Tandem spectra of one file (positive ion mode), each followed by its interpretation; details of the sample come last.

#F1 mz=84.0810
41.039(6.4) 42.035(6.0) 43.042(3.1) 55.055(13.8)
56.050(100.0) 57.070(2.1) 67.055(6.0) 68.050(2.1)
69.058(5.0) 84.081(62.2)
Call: The ion is C5H10N+. Confidence 1.00. Elutes at 30.7 min.
Peak assignments: 84.081: C5H10N+ (precursor); 67.055: C5H7+ (NH3 lost); 56.050: C3H6N+ (C2H4 lost); 55.055: C4H7+ (CH3N lost); 42.035: C2H4N+ (C3H6 lost); 41.039: C3H5+ (C2H5N lost)

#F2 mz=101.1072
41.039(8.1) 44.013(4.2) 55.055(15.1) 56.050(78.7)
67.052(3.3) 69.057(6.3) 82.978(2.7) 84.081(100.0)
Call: Likely formula C5H12N2 ([M+H]+, ion C5H13N2+). Confidence 0.96. Elutes at 30.8 min.
Chance of each structure for C5H12N2 [M+H]+: piperidin-3-amine, NC1CCCNC1 (16%); piperidin-4-amine, NC1CCNCC1 (12%); NCC1CCCN1 (11%); none of these (61%)
Peak assignments: 84.081: C5H10N+ (NH3 lost); 56.050: C3H6N+ (C2H7N lost); 55.055: C4H7+ (CH6N2 lost); 41.039: C3H5+ (C2H8N2 lost)

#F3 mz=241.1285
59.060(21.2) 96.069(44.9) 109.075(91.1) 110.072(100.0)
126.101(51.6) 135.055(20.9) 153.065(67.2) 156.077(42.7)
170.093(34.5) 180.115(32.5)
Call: [M+H]+ of C10H16N4O3: Anserine, Cn1cncc1CC(NC(=O)CCN)C(=O)O. Confidence 0.92. Elutes at 30.8 min.
Chance of each structure for C10H16N4O3 [M+H]+: Anserine, Cn1cncc1CC(NC(=O)CCN)C(=O)O (92%); none of these (8%)
Peak assignments: 180.115: C9H14N3O+ (CH3NO2 lost); 170.093: C7H12N3O2+ (C3H5NO lost); 156.077: C6H10N3O2+ (C4H7NO lost); 153.065: C7H9N2O2+ (C3H8N2O lost); 135.055: C7H7N2O+ (C3H10N2O2 lost); 126.101: C6H12N3+ (C4H5NO3 lost); 110.072: C5H8N3+ histidine immonium; 109.075: C6H9N2+ (C4H8N2O3 lost); 59.060: C2H7N2+ (C8H10N2O3 lost)

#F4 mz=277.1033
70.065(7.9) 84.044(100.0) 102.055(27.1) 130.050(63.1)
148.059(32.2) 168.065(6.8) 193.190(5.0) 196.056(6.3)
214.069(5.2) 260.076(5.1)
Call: Putatively .gamma.-Glutamyl-L-glutamic Acid (C10H16N2O7, [M+H]+): NC(CCC(=O)NC(CCC(=O)O)C(=O)O)C(=O)O. Class: Organic acids and derivatives / Carboxylic acids and derivatives. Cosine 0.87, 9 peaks. Elutes at 31.4 min.
Peak assignments: 260.076: C10H14NO7+ (NH3 lost); 214.069: C9H12NO5+ (CH5NO2 lost); 168.065: C8H10NO3+ (C2H7NO4 lost); 148.059: C5H10NO4+ (C5H7NO3 lost); 130.050: C5H8NO3+ (C5H9NO4 lost); 102.055: C4H8NO2+ (C6H9NO5 lost); 84.044: C4H6NO+ (C6H11NO6 lost); 70.065: C4H8N+

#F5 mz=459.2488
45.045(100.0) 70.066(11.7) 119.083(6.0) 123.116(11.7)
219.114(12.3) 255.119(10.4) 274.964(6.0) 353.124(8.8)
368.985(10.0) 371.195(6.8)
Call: No confident match or formula. Elutes at 31.4 min.

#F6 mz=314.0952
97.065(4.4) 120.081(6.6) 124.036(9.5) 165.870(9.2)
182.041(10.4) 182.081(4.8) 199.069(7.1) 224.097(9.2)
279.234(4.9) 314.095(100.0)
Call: No confident match or formula. Elutes at 31.4 min.

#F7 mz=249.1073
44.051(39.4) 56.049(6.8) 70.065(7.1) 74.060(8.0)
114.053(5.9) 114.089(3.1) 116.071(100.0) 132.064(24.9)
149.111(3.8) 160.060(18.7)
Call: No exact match. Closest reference: EDTA, O=C(O)CN(CCN(CC(=O)O)CC(=O)O)CC(=O)O ([M+H]+ 293.0979), shifted by -43.9898 (-CO2). 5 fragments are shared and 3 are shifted. Ion C9H17N2O6+, neutral C9H16N2O6. Treat the relationship as a lead only. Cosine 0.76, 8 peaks. Elutes at 31.8 min.
Peak assignments: 160.060: C6H10NO4+ (C3H7NO2 lost); 116.071: C5H10NO2+ (C4H7NO4 lost); 74.060: C3H8NO+ (C6H9NO5 lost); 70.065: C4H8N+ (C5H9NO6 lost); 56.049: C3H6N+ (C6H11NO6 lost); 44.051: C2H6N+

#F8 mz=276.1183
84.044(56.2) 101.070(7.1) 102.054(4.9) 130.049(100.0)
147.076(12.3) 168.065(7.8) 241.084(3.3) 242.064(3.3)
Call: [M+H]+, C10H17N3O6, NC(=O)CCC(NC(=O)CCC(N)C(=O)O)C(=O)O, gamma-Glutamylglutamine [level 2] Ambiguous: Glu-Gln (N=C(O)CCC(N=C(O)C(N)CCC(=O)O)C(=O)O) fits too. (Organic acids and derivatives > Carboxylic acids and derivatives). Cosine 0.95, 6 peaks. Elutes at 31.9 min.
Peak assignments: 168.065: C8H10NO3+ (C2H8N2O3 lost); 147.076: C5H11N2O3+ (C5H7NO3 lost); 130.049: C5H8NO3+ (C5H10N2O3 lost); 101.070: C4H9N2O+ (C6H9NO5 lost); 84.044: C4H6NO+ (C6H12N2O5 lost)

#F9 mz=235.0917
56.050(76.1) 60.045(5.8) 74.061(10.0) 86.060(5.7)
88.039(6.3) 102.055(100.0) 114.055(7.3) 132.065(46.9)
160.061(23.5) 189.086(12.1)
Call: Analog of EDTA (O=C(O)CN(CCN(CC(=O)O)CC(=O)O)CC(=O)O); mass difference -58.0055, -C2H2O2. (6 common, 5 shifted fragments) That gives C8H14N2O6 ([M+H]+). The formula is firmer than the structure. Elutes at 33.2 min.
Peak assignments: 189.086: C7H13N2O4+ (CH2O2 lost); 160.061: C6H10NO4+ (C2H5NO2 lost); 132.065: C5H10NO3+ (C3H5NO3 lost); 114.055: C5H8NO2+ (C3H7NO4 lost); 102.055: C4H8NO2+ (C4H7NO4 lost); 88.039: C3H6NO2+ (C5H9NO4 lost); 86.060: C4H8NO+ (C4H7NO5 lost); 74.061: C3H8NO+ (C5H7NO5 lost); 60.045: C2H6NO+ (C6H9NO5 lost); 56.050: C3H6N+ (C5H9NO6 lost)

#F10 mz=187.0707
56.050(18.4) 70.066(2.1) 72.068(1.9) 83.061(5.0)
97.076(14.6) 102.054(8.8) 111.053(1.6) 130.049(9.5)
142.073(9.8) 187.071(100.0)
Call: The ion is C7H11N2O4+. Likely class: Carboxylic acids and derivatives. Confidence 0.99. Elutes at 33.6 min.
Peak assignments: 187.071: C7H11N2O4+ (precursor); 130.049: C5H8NO3+ (C2H3NO lost); 102.054: C4H8NO2+ (C3H3NO2 lost); 97.076: C5H9N2+ (C2H2O4 lost); 83.061: C4H7N2+ (C3H4O4 lost); 70.066: C4H8N+ (C3H3NO4 lost); 56.050: C3H6N+ (C4H5NO4 lost)

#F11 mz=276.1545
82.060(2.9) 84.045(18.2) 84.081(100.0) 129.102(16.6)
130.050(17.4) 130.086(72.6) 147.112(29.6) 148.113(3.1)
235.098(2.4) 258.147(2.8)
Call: [M+H]+ of C11H21N3O5; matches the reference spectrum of NC(CCCCNC(=O)CCC(N)C(=O)O)C(=O)O. (Organic acids and derivatives > Carboxylic acids and derivatives). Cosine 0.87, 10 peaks. Elutes at 33.6 min.
Peak assignments: 258.147: C11H20N3O4+ (H2O lost); 147.112: C6H15N2O2+ (C5H7NO3 lost); 130.086: C6H12NO2+ (C5H10N2O3 lost); 130.050: C5H8NO3+ (C6H14N2O2 lost); 129.102: C6H13N2O+ (C5H9NO4 lost); 84.081: C5H10N+ (C6H12N2O5 lost); 84.045: C4H6NO+ (C7H16N2O4 lost)

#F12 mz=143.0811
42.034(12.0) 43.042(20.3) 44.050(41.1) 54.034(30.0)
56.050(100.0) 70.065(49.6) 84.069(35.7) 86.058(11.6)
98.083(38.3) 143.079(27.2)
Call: The ion is C6H11N2O2+. Confidence 1.00. Elutes at 33.7 min.
Peak assignments: 86.058: C4H8NO+ (C2H3NO lost); 70.065: C4H8N+ (C2H3NO2 lost); 56.050: C3H6N+ (C3H5NO2 lost); 54.034: C3H4N+ (C3H7NO2 lost); 44.050: C2H6N+ (C4H5NO2 lost); 42.034: C2H4N+ (C4H7NO2 lost)

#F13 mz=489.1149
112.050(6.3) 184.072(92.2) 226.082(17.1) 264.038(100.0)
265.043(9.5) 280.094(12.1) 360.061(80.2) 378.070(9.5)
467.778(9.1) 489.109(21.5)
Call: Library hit: Citicoline; C14H26N4O11P2; [M+H]+; C[N+](C)(C)CCOP(=O)([O-])OP(=O)(O)OCC1OC(n2ccc(N)nc2=O)C(O)C1O. Compound class: Pyrimidine nucleotides. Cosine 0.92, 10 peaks. Elutes at 33.8 min.
Peak assignments: 489.109: C14H27N4O11P2+ (precursor); 112.050: C4H6N3O+

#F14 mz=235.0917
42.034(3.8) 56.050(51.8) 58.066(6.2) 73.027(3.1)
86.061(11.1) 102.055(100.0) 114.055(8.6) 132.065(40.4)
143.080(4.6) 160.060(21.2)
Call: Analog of EDTA (O=C(O)CN(CCN(CC(=O)O)CC(=O)O)CC(=O)O); mass difference -58.0055, -C2H2O2. (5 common, 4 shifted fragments) Likely C8H14N2O6, observed as [M+H]+. Treat the relationship as a lead only. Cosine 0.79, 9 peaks. Elutes at 33.8 min.
Peak assignments: 160.060: C6H10NO4+ (C2H5NO2 lost); 132.065: C5H10NO3+ (C3H5NO3 lost); 114.055: C5H8NO2+ (C3H7NO4 lost); 102.055: C4H8NO2+ (C4H7NO4 lost); 86.061: C4H8NO+ (C4H7NO5 lost); 56.050: C3H6N+ (C5H9NO6 lost)

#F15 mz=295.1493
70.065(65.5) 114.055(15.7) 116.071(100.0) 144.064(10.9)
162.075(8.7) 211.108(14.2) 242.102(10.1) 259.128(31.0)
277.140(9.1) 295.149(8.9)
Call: Likely formula C11H22N2O7 ([M+H]+, ion C11H23N2O7+). Likely class: Carboxylic acids and derivatives. Confidence 0.98. Elutes at 33.9 min.
Chance of each structure for C11H22N2O7 [M+H]+: NCCCC(NCC(=O)C(O)C(O)C(O)CO)C(=O)O (15%); NC(CCCNCC(=O)C(O)C(O)C(O)CO)C(=O)O (in silico) (12%); NC(CCCNCC1(O)OCC(O)C(O)C1O)C(=O)O (4%); none of these (69%)
Peak assignments: 295.149: C11H23N2O7+ (precursor); 277.140: C11H21N2O6+ (H2O lost); 259.128: C11H19N2O5+ (2 H2O lost); 242.102: C11H16NO5+ (2 H2O + NH3 lost); 211.108: C10H15N2O3+ (CH8O4 lost); 162.075: C6H12NO4+ (C5H11NO3 lost); 116.071: C5H10NO2+ (C6H13NO5 lost); 114.055: C5H8NO2+ (C6H15NO5 lost); 70.065: C4H8N+

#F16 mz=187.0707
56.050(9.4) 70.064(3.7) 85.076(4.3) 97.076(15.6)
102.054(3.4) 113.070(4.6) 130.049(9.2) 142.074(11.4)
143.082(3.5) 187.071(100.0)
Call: The ion is C7H11N2O4+. Likely class: Carboxylic acids and derivatives. Confidence 0.99. Elutes at 34.2 min.
Peak assignments: 187.071: C7H11N2O4+ (precursor); 143.082: C6H11N2O2+ (CO2 lost); 130.049: C5H8NO3+ (C2H3NO lost); 113.070: C5H9N2O+ (C2H2O3 lost); 102.054: C4H8NO2+ (C3H3NO2 lost); 97.076: C5H9N2+ (C2H2O4 lost); 85.076: C4H9N2+ (C3H2O4 lost); 70.064: C4H8N+ (C3H3NO4 lost); 56.050: C3H6N+ (C4H5NO4 lost)

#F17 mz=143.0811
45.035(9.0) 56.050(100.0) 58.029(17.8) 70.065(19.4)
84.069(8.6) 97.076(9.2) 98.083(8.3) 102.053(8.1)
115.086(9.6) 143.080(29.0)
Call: The ion is C6H11N2O2+. Confidence 0.99. Elutes at 34.2 min.
Peak assignments: 143.080: C6H11N2O2+ (precursor); 115.086: C5H11N2O+ (CO lost); 97.076: C5H9N2+ (CH2O2 lost); 70.065: C4H8N+ (C2H3NO2 lost); 58.029: C2H4NO+ (C4H7NO lost); 56.050: C3H6N+ (C3H5NO2 lost); 45.035: C2H5O+ (C4H6N2O lost)

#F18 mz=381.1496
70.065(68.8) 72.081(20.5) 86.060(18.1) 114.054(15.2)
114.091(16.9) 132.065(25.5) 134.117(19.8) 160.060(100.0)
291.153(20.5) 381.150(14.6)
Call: [M+H]+, C14H24N2O10, O=C(O)CN(CCOCCOCCN(CC(=O)O)CC(=O)O)CC(=O)O, EGTA [level 2]. Compound class: Carboxylic acids and derivatives. Elutes at 34.3 min.
Peak assignments: 381.150: C14H25N2O10+ (precursor); 291.153: C12H23N2O6+ (C2H2O4 lost); 160.060: C6H10NO4+; 134.117: C6H16NO2+; 132.065: C5H10NO3+; 114.091: C6H12NO+; 114.054: C5H8NO2+; 86.060: C4H8NO+; 72.081: C4H10N+; 70.065: C4H8N+

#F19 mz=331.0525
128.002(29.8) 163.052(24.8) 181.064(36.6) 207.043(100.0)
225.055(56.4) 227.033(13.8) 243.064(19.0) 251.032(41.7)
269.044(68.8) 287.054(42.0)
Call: Unassigned. Elutes at 34.7 min.

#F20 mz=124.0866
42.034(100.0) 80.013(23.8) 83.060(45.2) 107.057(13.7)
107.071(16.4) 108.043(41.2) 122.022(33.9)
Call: Unknown. Elutes at 39.3 min.

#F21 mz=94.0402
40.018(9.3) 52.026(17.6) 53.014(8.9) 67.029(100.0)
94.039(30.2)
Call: Likely formula C4H3N3 ([M+H]+, ion C4H4N3+). Confidence 0.95. Elutes at 44.8 min.
Peak assignments: 94.039: C4H4N3+ (precursor); 67.029: C3H3N2+ (HCN lost); 53.014: C2HN2+ (C2H3N lost); 40.018: C2H2N+ (C2H2N2 lost)

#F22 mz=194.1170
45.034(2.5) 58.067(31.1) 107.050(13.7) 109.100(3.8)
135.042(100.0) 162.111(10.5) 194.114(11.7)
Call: Unknown. Elutes at 51.6 min.

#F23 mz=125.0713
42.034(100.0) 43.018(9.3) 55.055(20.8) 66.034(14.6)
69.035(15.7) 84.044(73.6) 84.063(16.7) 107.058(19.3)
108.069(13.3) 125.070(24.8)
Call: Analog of 2,3,5-Trimethylpyrazine (Cc1cnc(C)c(C)n1); mass difference +1.9793, +O -CH2. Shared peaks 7, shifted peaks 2. That gives C6H8N2O ([M+H]+). The formula is firmer than the structure. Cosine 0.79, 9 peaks. Elutes at 54.7 min.
Peak assignments: 125.070: C6H9N2O+ (precursor); 84.044: C4H6NO+ (C2H3N lost); 66.034: C4H4N+ (C2H5NO lost); 55.055: C4H7+ (C2H2N2O lost); 43.018: C2H3O+ (C4H6N2 lost); 42.034: C2H4N+ (C4H5NO lost)

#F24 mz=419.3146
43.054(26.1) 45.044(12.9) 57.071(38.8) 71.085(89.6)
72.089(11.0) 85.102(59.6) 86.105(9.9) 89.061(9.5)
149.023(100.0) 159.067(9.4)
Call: Best formula C26H42O4 as [M+H]+; not identified further. Elutes at 56.0 min.
Peak assignments: 159.067: C7H11O4+; 149.023: C8H5O3+; 85.102: C6H13+; 71.085: C5H11+; 57.071: C4H9+; 43.054: C3H7+

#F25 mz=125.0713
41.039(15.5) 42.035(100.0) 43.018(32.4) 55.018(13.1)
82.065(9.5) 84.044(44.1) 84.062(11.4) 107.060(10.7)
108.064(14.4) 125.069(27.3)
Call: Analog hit: 2,3,5-Trimethylpyrazine | Cc1cnc(C)c(C)n1 | [M+H]+ | delta +1.9793 | +O -CH2. 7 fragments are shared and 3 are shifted. Likely C6H8N2O, observed as [M+H]+. The link is tentative. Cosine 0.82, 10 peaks. Elutes at 56.0 min.
Peak assignments: 125.069: C6H9N2O+ (precursor); 107.060: C6H7N2+ (H2O lost); 84.044: C4H6NO+ (C2H3N lost); 82.065: C5H8N+ (HNCO lost); 55.018: C3H3O+ (C3H6N2 lost); 43.018: C2H3O+ (C4H6N2 lost); 42.035: C2H4N+ (C4H5NO lost); 41.039: C3H5+ (C3H4N2O lost)

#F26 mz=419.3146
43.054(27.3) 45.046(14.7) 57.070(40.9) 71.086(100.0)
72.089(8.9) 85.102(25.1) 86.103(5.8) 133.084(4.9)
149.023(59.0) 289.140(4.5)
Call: Likely formula C26H42O4 ([M+H]+, ion C26H43O4+). Likely class: Benzene and substituted derivatives. Confidence 0.97. Elutes at 56.6 min.
Chance of each structure for C26H42O4 [M+H]+: Diisononyl phthalate, CC(C)CCCCCCOC(=O)c1ccccc1C(=O)OCCCCCCC(C)C (30%); Bis(3,5,5-trimethylhexyl) phthalate, CC(CCOC(=O)c1ccccc1C(=O)OCCC(C)CC(C)(C)C)CC(C)(C)C (8%); none of these (62%)
Peak assignments: 149.023: C8H5O3+; 85.102: C6H13+; 71.086: C5H11+; 57.070: C4H9+; 43.054: C3H7+

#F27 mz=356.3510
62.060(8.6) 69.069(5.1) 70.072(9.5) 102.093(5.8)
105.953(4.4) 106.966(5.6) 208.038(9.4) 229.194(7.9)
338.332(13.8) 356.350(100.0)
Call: [M+H]+ of NAE 20:0, C22H45NO2 (rule-based lipid annotation). Branching and the place of the chain on the backbone are not determined. Elutes at 56.7 min.
Peak assignments: 356.350: C22H46NO2+ (precursor); 102.093: C5H12NO+; 69.069: C5H9+; 62.060: C2H8NO+

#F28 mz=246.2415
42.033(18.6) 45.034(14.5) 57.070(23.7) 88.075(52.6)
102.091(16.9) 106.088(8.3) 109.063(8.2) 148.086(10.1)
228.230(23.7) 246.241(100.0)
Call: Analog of Lauryldiethanolamine (CCCCCCCCCCCCN(CCO)CCO); mass difference -28.0313, -C2H4. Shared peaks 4, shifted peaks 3. Ion C14H32NO2+, neutral C14H31NO2. Treat the relationship as a lead only. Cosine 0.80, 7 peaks. Elutes at 57.5 min.
Peak assignments: 246.241: C14H32NO2+ (precursor); 228.230: C14H30NO+ (H2O lost); 102.091: C5H12NO+ (C9H20O lost); 88.075: C4H10NO+ (C10H22O lost); 57.070: C4H9+ (C10H23NO2 lost); 42.033: C2H4N+

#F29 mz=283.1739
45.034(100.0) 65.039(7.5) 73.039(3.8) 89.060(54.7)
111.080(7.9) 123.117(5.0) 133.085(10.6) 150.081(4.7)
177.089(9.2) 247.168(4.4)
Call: The ion is C12H27O7+. Likely class: Organooxygen compounds. May be an in-source fragment. Confidence 0.99. Elutes at 58.6 min.
Peak assignments: 133.085: C6H13O3+ (C6H14O4 lost); 123.117: C9H15+ (C3H12O7 lost); 111.080: C7H11O+ (C5H16O6 lost); 89.060: C4H9O2+ (C8H18O5 lost); 65.039: C5H5+; 45.034: C2H5O+

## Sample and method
Source: Homo sapiens
Acquired on: 6545 Q-TOF LC/MS
Title: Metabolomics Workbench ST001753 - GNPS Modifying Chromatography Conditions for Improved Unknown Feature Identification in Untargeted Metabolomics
